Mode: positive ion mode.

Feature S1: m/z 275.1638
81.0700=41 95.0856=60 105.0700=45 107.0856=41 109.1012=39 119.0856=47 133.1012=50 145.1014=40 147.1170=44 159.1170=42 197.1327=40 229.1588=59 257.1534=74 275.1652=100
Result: Ion formula C17H23O3+; adduct and structure open. Retention 2.7 min.
Peak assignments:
  m/z 81.0700 C6H9+ (C11H14O3 lost)
  m/z 95.0856 C7H11+ (C10H12O3 lost)
  m/z 105.0700 C8H9+ (C9H14O3 lost)
  m/z 107.0856 C8H11+ (C9H12O3 lost)
  m/z 109.1012 C8H13+ (C9H10O3 lost)
  m/z 119.0856 C9H11+ (C8H12O3 lost)
  m/z 197.1327 C15H17+ (C2H6O3 lost)
  m/z 229.1588 C16H21O+ (CH2O2 lost)
  m/z 257.1534 C17H21O2+ (H2O lost)
  m/z 275.1652 C17H23O3+ precursor

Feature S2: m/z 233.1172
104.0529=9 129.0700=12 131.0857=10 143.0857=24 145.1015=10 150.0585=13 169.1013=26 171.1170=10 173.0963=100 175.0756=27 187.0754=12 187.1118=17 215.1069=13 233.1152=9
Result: Ion formula C14H17O3+; adduct and structure open. Retention 2.4 min.
Peak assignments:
  m/z 129.0700 C10H9+ (C4H8O3 lost)
  m/z 131.0857 C10H11+ (C4H6O3 lost)
  m/z 143.0857 C11H11+ (C3H6O3 lost)
  m/z 169.1013 C13H13+ (CH2O2 + H2O lost)
  m/z 171.1170 C13H15+ (CH2O3 lost)
  m/z 173.0963 C12H13O+ (C2H4O2 lost)
  m/z 175.0756 C11H11O2+ (C3H6O lost)
  m/z 187.0754 C12H11O2+ (C2H6O lost)
  m/z 187.1118 C13H15O+ (CH2O2 lost)
  m/z 215.1069 C14H15O2+ (H2O lost)
  m/z 233.1152 C14H17O3+ precursor

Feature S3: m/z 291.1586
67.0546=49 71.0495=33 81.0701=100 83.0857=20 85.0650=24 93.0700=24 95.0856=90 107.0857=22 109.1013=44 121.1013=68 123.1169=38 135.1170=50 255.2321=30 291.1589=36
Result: Ion formula C17H23O4+; adduct and structure open. Retention 2.5 min.
Peak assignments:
  m/z 67.0546 C5H7+
  m/z 71.0495 C4H7O+
  m/z 81.0701 C6H9+
  m/z 83.0857 C6H11+
  m/z 85.0650 C5H9O+
  m/z 93.0700 C7H9+ (C10H14O4 lost)
  m/z 95.0856 C7H11+ (C10H12O4 lost)
  m/z 107.0857 C8H11+ (C9H12O4 lost)
  m/z 109.1013 C8H13+ (C9H10O4 lost)
  m/z 123.1169 C9H15+ (C8H8O4 lost)
  m/z 291.1589 C17H23O4+ precursor

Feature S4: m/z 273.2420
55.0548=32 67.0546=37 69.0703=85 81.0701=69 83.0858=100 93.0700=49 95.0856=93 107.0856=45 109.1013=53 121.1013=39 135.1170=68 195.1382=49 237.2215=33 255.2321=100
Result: Ion C16H33O3+, likely [M+H]+ of C16H32O3; structure open. Likely class: Fatty Acyls. Retention 3.4 min.
Peak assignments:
  m/z 55.0548 C4H7+
  m/z 67.0546 C5H7+
  m/z 69.0703 C5H9+
  m/z 81.0701 C6H9+ (C10H24O3 lost)
  m/z 83.0858 C6H11+ (C10H22O3 lost)
  m/z 93.0700 C7H9+ (C9H24O3 lost)
  m/z 95.0856 C7H11+ (C9H22O3 lost)
  m/z 107.0856 C8H11+ (C8H22O3 lost)
  m/z 109.1013 C8H13+ (C8H20O3 lost)
  m/z 237.2215 C16H29O+ (2 H2O lost)
  m/z 255.2321 C16H31O2+ (H2O lost)

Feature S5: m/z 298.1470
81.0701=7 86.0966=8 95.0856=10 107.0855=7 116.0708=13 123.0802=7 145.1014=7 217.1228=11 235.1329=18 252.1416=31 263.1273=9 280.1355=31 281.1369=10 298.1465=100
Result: Tentative composition C15H24NO3S+. Retention 2.5 min.
Peak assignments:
  m/z 81.0701 C6H9+
  m/z 86.0966 C5H12N+
  m/z 95.0856 C7H11+
  m/z 107.0855 C8H11+ (C7H13NO3S lost)
  m/z 116.0708 C5H10NO2+ (C10H14OS lost)
  m/z 123.0802 C8H11O+ (C7H13NO2S lost)
  m/z 217.1228 C14H17O2+ (CH7NOS lost)
  m/z 235.1329 C14H19O3+ (CH5NS lost)
  m/z 252.1416 C14H22NOS+ (CH2O2 lost)
  m/z 280.1355 C15H22NO2S+ (H2O lost)
  m/z 298.1465 C15H24NO3S+ precursor

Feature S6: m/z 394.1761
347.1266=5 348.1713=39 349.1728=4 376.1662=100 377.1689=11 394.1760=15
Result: Ion C22H24N3O4+, likely [M+H]+ of C22H23N3O4; structure open. Retention 3.4 min.
Peak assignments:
  m/z 348.1713 C21H22N3O2+ (CH2O2 lost)
  m/z 376.1662 C22H22N3O3+ (H2O lost)
  m/z 394.1760 C22H24N3O4+ precursor

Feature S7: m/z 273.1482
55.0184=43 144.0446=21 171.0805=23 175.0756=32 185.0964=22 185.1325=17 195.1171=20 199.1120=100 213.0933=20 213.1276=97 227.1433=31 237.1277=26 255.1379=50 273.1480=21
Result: Ion formula C17H21O3+; adduct and structure open. Retention 3.0 min.
Peak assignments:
  m/z 55.0184 C3H3O+
  m/z 171.0805 C12H11O+ (C5H10O2 lost)
  m/z 175.0756 C11H11O2+ (C6H10O lost)
  m/z 185.0964 C13H13O+ (C4H8O2 lost)
  m/z 185.1325 C14H17+ (C3H4O3 lost)
  m/z 195.1171 C15H15+ (C2H6O3 lost)
  m/z 199.1120 C14H15O+ (C3H6O2 lost)
  m/z 213.1276 C15H17O+ (C2H4O2 lost)
  m/z 227.1433 C16H19O+ (CH2O2 lost)
  m/z 237.1277 C17H17O+ (2 H2O lost)
  m/z 255.1379 C17H19O2+ (H2O lost)
  m/z 273.1480 C17H21O3+ precursor

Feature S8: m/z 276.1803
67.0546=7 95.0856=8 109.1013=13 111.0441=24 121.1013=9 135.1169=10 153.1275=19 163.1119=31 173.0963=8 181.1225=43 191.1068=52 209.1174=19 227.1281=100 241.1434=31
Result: Level 3: related to the [M+NH4]+ ion of 4-Oxododecanedioic acid, O=C(O)CCCCCCCC(=O)CCC(=O)O, with +CH2 (+14.0157 Da). 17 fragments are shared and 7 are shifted. Likely C13H22O5, observed as [M+NH4]+. Treat the relationship as a lead only. Retention 3.1 min.
Peak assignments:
  m/z 95.0856 C7H11+ (C6H15NO5 lost)
  m/z 109.1013 C8H13+ (C5H13NO5 lost)
  m/z 111.0441 C6H7O2+ (C7H19NO3 lost)
  m/z 153.1275 C10H17O+ (C3H9NO4 lost)
  m/z 163.1119 C11H15O+ (C2H11NO4 lost)
  m/z 173.0963 C12H13O+ (CH13NO4 lost)
  m/z 181.1225 C11H17O2+ (C2H9NO3 lost)
  m/z 191.1068 C12H15O2+ (CH11NO3 lost)
  m/z 209.1174 C12H17O3+ (CH9NO2 lost)
  m/z 227.1281 C12H19O4+ (CH7NO lost)
  m/z 241.1434 C13H21O4+ (H2O + NH3 lost)

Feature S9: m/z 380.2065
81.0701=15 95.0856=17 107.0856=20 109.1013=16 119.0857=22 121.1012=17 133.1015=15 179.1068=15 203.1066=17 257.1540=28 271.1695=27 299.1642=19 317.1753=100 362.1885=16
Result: Ion C20H30NO6+, likely [M+NH4]+ of C20H26O6; structure open. Retention 3.4 min.
Candidates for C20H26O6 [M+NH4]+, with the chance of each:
  gibberellin A25, C=C1CC23CC1CCC2C1(C(=O)O)CCCC(C)(C(=O)O)C1C3C(=O)O, p=0.24
  something else, p=0.76
Peak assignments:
  m/z 81.0701 C6H9+
  m/z 95.0856 C7H11+
  m/z 107.0856 C8H11+
  m/z 109.1013 C8H13+
  m/z 119.0857 C9H11+
  m/z 179.1068 C11H15O2+
  m/z 203.1066 C13H15O2+ (C7H15NO4 lost)
  m/z 257.1540 C17H21O2+ (C3H9NO4 lost)
  m/z 271.1695 C18H23O2+ (C2H7NO4 lost)
  m/z 299.1642 C19H23O3+ (CH7NO3 lost)
  m/z 317.1753 C19H25O4+ (CH5NO2 lost)

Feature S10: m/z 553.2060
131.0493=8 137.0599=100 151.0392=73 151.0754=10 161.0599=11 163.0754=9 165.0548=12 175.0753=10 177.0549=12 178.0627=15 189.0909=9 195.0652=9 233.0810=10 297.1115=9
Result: Ion C30H33O10+, likely [M+H]+ of C30H32O10; structure open. Retention 3.0 min.
Peak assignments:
  m/z 131.0493 C9H7O+
  m/z 137.0599 C8H9O2+
  m/z 151.0392 C8H7O3+
  m/z 151.0754 C9H11O2+
  m/z 161.0599 C10H9O2+
  m/z 163.0754 C10H11O2+
  m/z 165.0548 C9H9O3+
  m/z 175.0753 C11H11O2+
  m/z 177.0549 C10H9O3+
  m/z 178.0627 C10H10O3+•
  m/z 189.0909 C12H13O2+
  m/z 195.0652 C10H11O4+
  m/z 233.0810 C13H13O4+
  m/z 297.1115 C18H17O4+

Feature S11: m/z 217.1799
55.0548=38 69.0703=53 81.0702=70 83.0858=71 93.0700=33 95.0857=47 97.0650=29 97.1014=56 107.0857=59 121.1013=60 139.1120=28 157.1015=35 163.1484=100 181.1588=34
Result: Ion C12H25O3+, likely [M+H]+ of C12H24O3; structure open. Likely class: Fatty Acyls. Retention 3.3 min.
Peak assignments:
  m/z 55.0548 C4H7+ (C8H18O3 lost)
  m/z 69.0703 C5H9+ (C7H16O3 lost)
  m/z 81.0702 C6H9+ (C6H16O3 lost)
  m/z 83.0858 C6H11+ (C6H14O3 lost)
  m/z 93.0700 C7H9+ (C5H16O3 lost)
  m/z 95.0857 C7H11+ (C5H14O3 lost)
  m/z 97.0650 C6H9O+ (C6H16O2 lost)
  m/z 97.1014 C7H13+ (C5H12O3 lost)
  m/z 107.0857 C8H11+ (C4H14O3 lost)
  m/z 139.1120 C9H15O+ (C3H10O2 lost)
  m/z 163.1484 C12H19+ (3 H2O lost)
  m/z 181.1588 C12H21O+ (2 H2O lost)

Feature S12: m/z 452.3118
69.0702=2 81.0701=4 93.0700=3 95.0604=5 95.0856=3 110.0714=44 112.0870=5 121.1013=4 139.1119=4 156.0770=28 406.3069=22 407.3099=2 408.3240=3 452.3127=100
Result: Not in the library, but it fragments like C16:0 N-Acyl Histidine (CCCCCCCCCCCCCCCC(=O)NC(Cc1c[nH]cn1)C(=O)O) offset by +58.0055 = +C2H2O2. 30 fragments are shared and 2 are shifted. Formula C24H41N3O5, [M+H]+. The formula is firmer than the structure. Retention 2.9 min.
Peak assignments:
  m/z 81.0701 C6H9+
  m/z 93.0700 C7H9+
  m/z 95.0604 C5H7N2+
  m/z 95.0856 C7H11+
  m/z 110.0714 C5H8N3+
  m/z 139.1119 C9H15O+
  m/z 156.0770 C6H10N3O2+
  m/z 406.3069 C23H40N3O3+ (CH2O2 lost)
  m/z 452.3127 C24H42N3O5+ precursor

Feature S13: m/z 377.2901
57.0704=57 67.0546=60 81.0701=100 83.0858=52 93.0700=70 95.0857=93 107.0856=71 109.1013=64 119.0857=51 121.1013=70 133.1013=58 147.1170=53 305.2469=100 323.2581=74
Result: Ion formula C20H41O6+; adduct and structure open. Likely class: Fatty Acyls. Retention 3.1 min.
Peak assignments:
  m/z 57.0704 C4H9+
  m/z 67.0546 C5H7+
  m/z 81.0701 C6H9+
  m/z 83.0858 C6H11+
  m/z 93.0700 C7H9+
  m/z 95.0857 C7H11+
  m/z 107.0856 C8H11+
  m/z 109.1013 C8H13+
  m/z 119.0857 C9H11+
  m/z 305.2469 C20H33O2+ (H8O4 lost)
  m/z 323.2581 C20H35O3+ (3 H2O lost)

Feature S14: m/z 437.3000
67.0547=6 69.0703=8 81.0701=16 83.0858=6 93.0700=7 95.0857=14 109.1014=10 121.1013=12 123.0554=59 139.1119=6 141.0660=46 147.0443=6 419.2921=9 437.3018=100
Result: Ion C24H41N2O5+, likely [M+H]+ of C24H40N2O5; structure open. Retention 3.3 min.
Peak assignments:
  m/z 67.0547 C5H7+
  m/z 69.0703 C5H9+
  m/z 81.0701 C6H9+
  m/z 83.0858 C6H11+
  m/z 93.0700 C7H9+
  m/z 95.0857 C7H11+
  m/z 109.1014 C8H13+
  m/z 123.0554 C6H7N2O+
  m/z 139.1119 C9H15O+
  m/z 141.0660 C6H9N2O2+
  m/z 147.0443 C9H7O2+
  m/z 419.2921 C24H39N2O4+ (H2O lost)
  m/z 437.3018 C24H41N2O5+ precursor

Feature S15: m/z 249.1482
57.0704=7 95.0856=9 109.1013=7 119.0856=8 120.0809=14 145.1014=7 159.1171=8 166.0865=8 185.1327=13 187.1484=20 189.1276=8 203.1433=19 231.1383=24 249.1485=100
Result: [M+H]+ of C15H20O3. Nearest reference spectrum parthenolide, C=C1C(=O)OC2C1CCC(C)=CCCC1(C)OC21; the fit is partial, so an isomer is as likely. The isomer Damsin (C=C1C(=O)OC2C1CCC(C)C1CCC(=O)C12C) fits about as well. Belongs to Lipids and lipid-like molecules > Prenol lipids. Retention 2.8 min.
Peak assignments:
  m/z 95.0856 C7H11+ (C8H10O3 lost)
  m/z 109.1013 C8H13+ (C7H8O3 lost)
  m/z 119.0856 C9H11+ (C6H10O3 lost)
  m/z 185.1327 C14H17+ (CH2O2 + H2O lost)
  m/z 187.1484 C14H19+ (CH2O3 lost)
  m/z 189.1276 C13H17O+ (C2H4O2 lost)
  m/z 203.1433 C14H19O+ (CH2O2 lost)
  m/z 231.1383 C15H19O2+ (H2O lost)
  m/z 249.1485 C15H21O3+ precursor

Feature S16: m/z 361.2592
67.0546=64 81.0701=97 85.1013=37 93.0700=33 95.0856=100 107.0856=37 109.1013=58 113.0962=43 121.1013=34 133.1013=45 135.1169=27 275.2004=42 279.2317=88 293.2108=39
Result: Ion C19H37O6+, likely [M+H]+ of C19H36O6; structure open. Retention 3.4 min.
Peak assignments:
  m/z 67.0546 C5H7+
  m/z 81.0701 C6H9+
  m/z 85.1013 C6H13+
  m/z 93.0700 C7H9+
  m/z 95.0856 C7H11+
  m/z 107.0856 C8H11+
  m/z 109.1013 C8H13+
  m/z 113.0962 C7H13O+
  m/z 275.2004 C18H27O2+ (CH10O4 lost)
  m/z 279.2317 C18H31O2+ (CH6O4 lost)
  m/z 293.2108 C18H29O3+ (CH8O3 lost)

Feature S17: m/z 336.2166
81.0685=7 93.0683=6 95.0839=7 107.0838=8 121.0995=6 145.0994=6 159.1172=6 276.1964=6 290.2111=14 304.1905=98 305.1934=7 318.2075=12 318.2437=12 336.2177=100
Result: Ion formula C19H30NO4+; adduct and structure open. Retention 2.7 min.
Peak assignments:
  m/z 276.1964 C17H26NO2+ (C2H4O2 lost)
  m/z 290.2111 C18H28NO2+ (CH2O2 lost)
  m/z 304.1905 C18H26NO3+ (CH4O lost)
  m/z 318.2075 C19H28NO3+ (H2O lost)
  m/z 336.2177 C19H30NO4+ precursor

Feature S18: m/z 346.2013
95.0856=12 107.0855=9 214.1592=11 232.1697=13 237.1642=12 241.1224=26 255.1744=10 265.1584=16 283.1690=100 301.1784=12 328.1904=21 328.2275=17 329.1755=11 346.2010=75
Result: Ion formula C20H28NO4+; adduct and structure open. Retention 2.9 min.
Peak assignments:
  m/z 95.0856 C7H11+
  m/z 107.0855 C8H11+
  m/z 214.1592 C15H20N+ (C5H8O4 lost)
  m/z 232.1697 C15H22NO+ (C5H6O3 lost)
  m/z 237.1642 C18H21+ (C2H7NO4 lost)
  m/z 241.1224 C16H17O2+ (C4H11NO2 lost)
  m/z 255.1744 C18H23O+ (C2H5NO3 lost)
  m/z 265.1584 C19H21O+ (CH7NO3 lost)
  m/z 283.1690 C19H23O2+ (CH5NO2 lost)
  m/z 301.1784 C19H25O3+ (CH3NO lost)
  m/z 328.1904 C20H26NO3+ (H2O lost)
  m/z 329.1755 C20H25O4+ (NH3 lost)
  m/z 346.2010 C20H28NO4+ precursor

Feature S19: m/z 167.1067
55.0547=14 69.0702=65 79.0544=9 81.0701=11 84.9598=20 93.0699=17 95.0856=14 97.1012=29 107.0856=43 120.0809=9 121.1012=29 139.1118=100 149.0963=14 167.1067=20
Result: Ion formula C10H15O2+; adduct and structure open. Retention 2.6 min.
Peak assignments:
  m/z 55.0547 C4H7+ (C6H8O2 lost)
  m/z 69.0702 C5H9+ (C5H6O2 lost)
  m/z 79.0544 C6H7+ (C4H8O2 lost)
  m/z 81.0701 C6H9+ (C4H6O2 lost)
  m/z 93.0699 C7H9+ (C3H6O2 lost)
  m/z 95.0856 C7H11+ (C3H4O2 lost)
  m/z 97.1012 C7H13+ (C3H2O2 lost)
  m/z 107.0856 C8H11+ (C2H4O2 lost)
  m/z 139.1118 C9H15O+ (CO lost)
  m/z 149.0963 C10H13O+ (H2O lost)
  m/z 167.1067 C10H15O2+ precursor

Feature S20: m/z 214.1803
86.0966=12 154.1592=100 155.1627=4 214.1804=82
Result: Ion formula C12H24NO2+; adduct and structure open. Retention 2.4 min.
Peak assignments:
  m/z 86.0966 C5H12N+ (C7H12O2 lost)
  m/z 154.1592 C10H20N+ (C2H4O2 lost)
  m/z 214.1804 C12H24NO2+ precursor

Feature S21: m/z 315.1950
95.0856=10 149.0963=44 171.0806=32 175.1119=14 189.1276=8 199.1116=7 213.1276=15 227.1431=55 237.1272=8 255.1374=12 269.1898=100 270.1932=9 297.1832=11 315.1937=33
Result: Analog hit: 9-hydroxy-1,4a-dimethyl-7-propan-2-yl-2,3,4,9,10,10a-hexahydrophenanthrene-1-carboxylic acid | CC(C)c1ccc2c(c1)C(O)CC1C(C)(C(=O)O)CCCC21C | [M+H-H2O]+ | delta +15.9949 | +O. 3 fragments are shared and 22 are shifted. That gives C20H27O3+. The scaffold is a hypothesis. Retention 2.7 min.
Peak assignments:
  m/z 95.0856 C7H11+
  m/z 149.0963 C10H13O+ (C10H14O2 lost)
  m/z 171.0806 C12H11O+ (C8H16O2 lost)
  m/z 175.1119 C12H15O+ (C8H12O2 lost)
  m/z 189.1276 C13H17O+ (C7H10O2 lost)
  m/z 199.1116 C14H15O+ (C6H12O2 lost)
  m/z 213.1276 C15H17O+ (C5H10O2 lost)
  m/z 227.1431 C16H19O+ (C4H8O2 lost)
  m/z 237.1272 C17H17O+ (C3H10O2 lost)
  m/z 255.1374 C17H19O2+ (C3H8O lost)
  m/z 269.1898 C19H25O+ (CH2O2 lost)
  m/z 315.1937 C20H27O3+ precursor

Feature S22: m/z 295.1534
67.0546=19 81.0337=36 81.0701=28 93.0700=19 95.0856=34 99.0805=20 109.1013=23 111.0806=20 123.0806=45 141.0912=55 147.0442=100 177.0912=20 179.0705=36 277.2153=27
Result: Ion formula C16H23O5+; adduct and structure open. Retention 3.2 min.
Peak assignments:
  m/z 67.0546 C5H7+
  m/z 81.0337 C5H5O+
  m/z 81.0701 C6H9+
  m/z 93.0700 C7H9+
  m/z 95.0856 C7H11+
  m/z 99.0805 C6H11O+ (C10H12O4 lost)
  m/z 109.1013 C8H13+ (C8H10O5 lost)
  m/z 111.0806 C7H11O+ (C9H12O4 lost)
  m/z 123.0806 C8H11O+ (C8H12O4 lost)
  m/z 141.0912 C8H13O2+ (C8H10O3 lost)
  m/z 147.0442 C9H7O2+ (C7H16O3 lost)
  m/z 177.0912 C11H13O2+ (C5H10O3 lost)
  m/z 179.0705 C10H11O3+ (C6H12O2 lost)

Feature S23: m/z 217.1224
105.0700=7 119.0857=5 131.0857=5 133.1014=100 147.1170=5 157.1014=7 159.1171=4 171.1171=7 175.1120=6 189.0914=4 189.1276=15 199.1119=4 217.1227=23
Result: Ion formula C14H17O2+; adduct and structure open. Retention 3.1 min.
Peak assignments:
  m/z 105.0700 C8H9+ (C6H8O2 lost)
  m/z 119.0857 C9H11+ (C5H6O2 lost)
  m/z 131.0857 C10H11+ (C4H6O2 lost)
  m/z 157.1014 C12H13+ (C2H4O2 lost)
  m/z 171.1171 C13H15+ (CH2O2 lost)
  m/z 175.1120 C12H15O+ (C2H2O lost)
  m/z 189.0914 C12H13O2+ (C2H4 lost)
  m/z 189.1276 C13H17O+ (CO lost)
  m/z 199.1119 C14H15O+ (H2O lost)
  m/z 217.1227 C14H17O2+ precursor

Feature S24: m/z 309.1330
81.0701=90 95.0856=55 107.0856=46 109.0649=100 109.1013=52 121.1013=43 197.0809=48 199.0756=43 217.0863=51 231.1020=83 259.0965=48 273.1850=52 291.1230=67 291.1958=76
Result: Ion formula C16H21O6+; adduct and structure open. Retention 3.2 min.
Peak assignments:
  m/z 81.0701 C6H9+
  m/z 95.0856 C7H11+
  m/z 107.0856 C8H11+
  m/z 109.0649 C7H9O+
  m/z 109.1013 C8H13+
  m/z 197.0809 C10H13O4+ (C6H8O2 lost)
  m/z 199.0756 C13H11O2+ (C3H10O4 lost)
  m/z 217.0863 C13H13O3+ (C3H8O3 lost)
  m/z 231.1020 C14H15O3+ (C2H6O3 lost)
  m/z 259.0965 C15H15O4+ (CH6O2 lost)
  m/z 291.1230 C16H19O5+ (H2O lost)

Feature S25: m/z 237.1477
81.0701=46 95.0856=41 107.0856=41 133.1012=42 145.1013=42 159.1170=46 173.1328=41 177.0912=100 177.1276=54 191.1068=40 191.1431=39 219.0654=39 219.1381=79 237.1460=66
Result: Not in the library, but it fragments like parthenolide (C=C1C(=O)OC2C1CCC(C)=CCCC1(C)OC21) offset by -12.0000 = -C. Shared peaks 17, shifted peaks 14. That gives C14H20O3 ([M+H]+). The scaffold is a hypothesis. Retention 2.5 min.
Peak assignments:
  m/z 81.0701 C6H9+ (C8H12O3 lost)
  m/z 95.0856 C7H11+ (C7H10O3 lost)
  m/z 107.0856 C8H11+ (C6H10O3 lost)
  m/z 173.1328 C13H17+ (CH2O2 + H2O lost)
  m/z 177.0912 C11H13O2+ (C3H8O lost)
  m/z 177.1276 C12H17O+ (C2H4O2 lost)
  m/z 191.1068 C12H15O2+ (C2H6O lost)
  m/z 191.1431 C13H19O+ (CH2O2 lost)
  m/z 219.1381 C14H19O2+ (H2O lost)
  m/z 237.1460 C14H21O3+ precursor

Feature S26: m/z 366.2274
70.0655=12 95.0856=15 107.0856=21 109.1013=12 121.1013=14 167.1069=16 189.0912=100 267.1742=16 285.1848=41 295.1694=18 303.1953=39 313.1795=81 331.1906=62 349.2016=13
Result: Ion formula C20H32NO5+; adduct and structure open. Retention 3.5 min.
Peak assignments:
  m/z 95.0856 C7H11+
  m/z 107.0856 C8H11+
  m/z 109.1013 C8H13+
  m/z 167.1069 C10H15O2+ (C10H17NO3 lost)
  m/z 189.0912 C12H13O2+ (C8H19NO3 lost)
  m/z 267.1742 C19H23O+ (CH9NO4 lost)
  m/z 285.1848 C19H25O2+ (CH7NO3 lost)
  m/z 295.1694 C20H23O2+ (H9NO3 lost)
  m/z 303.1953 C19H27O3+ (CH5NO2 lost)
  m/z 313.1795 C20H25O3+ (2 H2O + NH3 lost)
  m/z 331.1906 C20H27O4+ (H2O + NH3 lost)
  m/z 349.2016 C20H29O5+ (NH3 lost)

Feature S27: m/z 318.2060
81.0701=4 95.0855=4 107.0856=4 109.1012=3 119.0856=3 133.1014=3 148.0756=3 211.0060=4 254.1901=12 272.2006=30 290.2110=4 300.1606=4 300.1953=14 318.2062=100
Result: Ion formula C19H28NO3+; adduct and structure open. Retention 2.6 min.
Peak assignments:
  m/z 81.0701 C6H9+
  m/z 95.0855 C7H11+
  m/z 107.0856 C8H11+
  m/z 109.1012 C8H13+
  m/z 119.0856 C9H11+ (C10H17NO3 lost)
  m/z 148.0756 C9H10NO+ (C10H18O2 lost)
  m/z 254.1901 C18H24N+ (CH2O2 + H2O lost)
  m/z 272.2006 C18H26NO+ (CH2O2 lost)
  m/z 290.2110 C18H28NO2+ (CO lost)
  m/z 300.1953 C19H26NO2+ (H2O lost)
  m/z 318.2062 C19H28NO3+ precursor

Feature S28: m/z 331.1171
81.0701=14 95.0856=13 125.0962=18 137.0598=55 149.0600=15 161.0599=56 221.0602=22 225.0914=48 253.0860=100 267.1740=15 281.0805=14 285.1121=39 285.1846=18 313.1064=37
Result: Ion C18H19O6+, likely [M+H]+ of C18H18O6; structure open. Retention 2.6 min.
Candidates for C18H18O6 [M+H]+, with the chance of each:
  Ficusal, COc1cc(C2Oc3c(OC)cc(C=O)cc3C2CO)ccc1O, p=0.17
  COc1cc(O)cc(C2Oc3c(OC)cc(C=O)cc3C2CO)c1, p=0.05
  3,4-bis(4-hydroxy-3-methoxyphenyl)oxolan-2-one, COc1cc(C2COC(=O)C2c2ccc(O)c(OC)c2)ccc1O, p=0.05
  something else, p=0.73
Peak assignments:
  m/z 81.0701 C6H9+
  m/z 95.0856 C7H11+
  m/z 125.0962 C8H13O+
  m/z 137.0598 C8H9O2+ (C10H10O4 lost)
  m/z 149.0600 C9H9O2+ (C9H10O4 lost)
  m/z 161.0599 C10H9O2+ (C8H10O4 lost)
  m/z 221.0602 C15H9O2+ (C3H10O4 lost)
  m/z 225.0914 C15H13O2+ (C3H6O4 lost)
  m/z 253.0860 C16H13O3+ (C2H6O3 lost)
  m/z 281.0805 C17H13O4+ (CH6O2 lost)
  m/z 285.1121 C17H17O4+ (CH2O2 lost)
  m/z 313.1064 C18H17O5+ (H2O lost)

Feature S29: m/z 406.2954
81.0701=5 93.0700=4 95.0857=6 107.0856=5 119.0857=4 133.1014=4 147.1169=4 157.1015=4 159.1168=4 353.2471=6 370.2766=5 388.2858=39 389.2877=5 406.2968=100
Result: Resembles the [M+H]+ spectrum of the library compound (COC(=O)CCC(C)C1CCC2C3CC(=O)C4CC(O)CCC4(C)C3CCC12C, m/z 405.2999); the precursor differs by +N -CH. 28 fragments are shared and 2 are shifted. Likely C24H39NO4, observed as [M+H]+. The link is tentative. Retention 2.7 min.
Peak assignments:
  m/z 81.0701 C6H9+
  m/z 93.0700 C7H9+
  m/z 95.0857 C7H11+
  m/z 107.0856 C8H11+
  m/z 119.0857 C9H11+
  m/z 157.1015 C12H13+
  m/z 388.2858 C24H38NO3+ (H2O lost)
  m/z 406.2968 C24H40NO4+ precursor

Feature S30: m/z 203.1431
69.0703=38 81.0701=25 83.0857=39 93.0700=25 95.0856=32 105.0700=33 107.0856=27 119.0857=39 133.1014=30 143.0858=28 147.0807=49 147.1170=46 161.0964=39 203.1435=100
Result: Ion formula C14H19O+; adduct and structure open. Retention 3.3 min.
Peak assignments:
  m/z 69.0703 C5H9+ (C9H10O lost)
  m/z 81.0701 C6H9+ (C8H10O lost)
  m/z 83.0857 C6H11+ (C8H8O lost)
  m/z 93.0700 C7H9+ (C7H10O lost)
  m/z 95.0856 C7H11+ (C7H8O lost)
  m/z 105.0700 C8H9+ (C6H10O lost)
  m/z 107.0856 C8H11+ (C6H8O lost)
  m/z 119.0857 C9H11+ (C5H8O lost)
  m/z 143.0858 C11H11+ (C3H8O lost)
  m/z 147.0807 C10H11O+ (C4H8 lost)
  m/z 161.0964 C11H13O+ (C3H6 lost)
  m/z 203.1435 C14H19O+ precursor

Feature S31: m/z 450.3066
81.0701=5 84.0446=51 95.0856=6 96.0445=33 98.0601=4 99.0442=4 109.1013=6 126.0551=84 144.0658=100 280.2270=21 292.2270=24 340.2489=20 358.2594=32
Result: Ion C22H44NO8+, likely [M+H]+ of C22H43NO8; structure open. Likely class: Organooxygen compounds. Retention 3.4 min.
Candidates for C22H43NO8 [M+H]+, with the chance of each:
  CCCCCCCCCCCCC(=O)NC1C(OCC(O)CO)OC(CO)C(O)C1O (in silico), p=0.11
  something else, p=0.89
Peak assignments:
  m/z 81.0701 C6H9+
  m/z 84.0446 C4H6NO+
  m/z 95.0856 C7H11+
  m/z 96.0445 C5H6NO+
  m/z 98.0601 C5H8NO+
  m/z 99.0442 C5H7O2+
  m/z 109.1013 C8H13+
  m/z 126.0551 C6H8NO2+
  m/z 144.0658 C6H10NO3+
  m/z 340.2489 C19H34NO4+ (C3H10O4 lost)
  m/z 358.2594 C19H36NO5+ (C3H8O3 lost)

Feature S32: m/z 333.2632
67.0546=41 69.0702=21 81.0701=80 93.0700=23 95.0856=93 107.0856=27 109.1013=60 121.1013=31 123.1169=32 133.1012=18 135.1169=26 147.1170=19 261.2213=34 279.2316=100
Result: Ion C18H37O5+, likely [M+H]+ of C18H36O5; structure open. Likely class: Fatty Acyls. Retention 3.0 min.
Candidates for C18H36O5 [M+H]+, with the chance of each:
  CCCCCC(O)C(O)CC(O)CCCCCCCCC(=O)O (in silico), p=0.05
  9,10,13-trihydroxystearic acid, CCCCCC(O)CCC(O)C(O)CCCCCCCC(=O)O, p=0.04
  9,12,13-trihydroxyoctadecanoic acid, CCCCCC(O)C(O)CCC(O)CCCCCCCC(=O)O (in silico), p=0.03
  something else, p=0.88
Peak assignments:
  m/z 67.0546 C5H7+
  m/z 69.0702 C5H9+
  m/z 81.0701 C6H9+
  m/z 93.0700 C7H9+
  m/z 95.0856 C7H11+
  m/z 107.0856 C8H11+
  m/z 109.1013 C8H13+
  m/z 123.1169 C9H15+
  m/z 261.2213 C18H29O+ (H8O4 lost)
  m/z 279.2316 C18H31O2+ (3 H2O lost)

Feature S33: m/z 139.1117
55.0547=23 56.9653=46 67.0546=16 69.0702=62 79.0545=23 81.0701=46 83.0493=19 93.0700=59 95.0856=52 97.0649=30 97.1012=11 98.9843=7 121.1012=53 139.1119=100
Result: Ion formula C9H15O+; adduct and structure open. Retention 2.4 min.
Peak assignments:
  m/z 55.0547 C4H7+ (C5H8O lost)
  m/z 67.0546 C5H7+ (C4H8O lost)
  m/z 69.0702 C5H9+ (C4H6O lost)
  m/z 79.0545 C6H7+ (C3H8O lost)
  m/z 81.0701 C6H9+ (C3H6O lost)
  m/z 83.0493 C5H7O+ (C4H8 lost)
  m/z 93.0700 C7H9+ (C2H6O lost)
  m/z 95.0856 C7H11+ (C2H4O lost)
  m/z 97.0649 C6H9O+ (C3H6 lost)
  m/z 97.1012 C7H13+ (C2H2O lost)
  m/z 139.1119 C9H15O+ precursor

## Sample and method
Source given for the study: environmental samples
Acquired on: Q Exactive
Preparation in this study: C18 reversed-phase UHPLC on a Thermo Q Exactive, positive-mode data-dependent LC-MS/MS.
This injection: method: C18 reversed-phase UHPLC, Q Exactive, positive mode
Dataset: EMP 500 Metabolomics
Keywords: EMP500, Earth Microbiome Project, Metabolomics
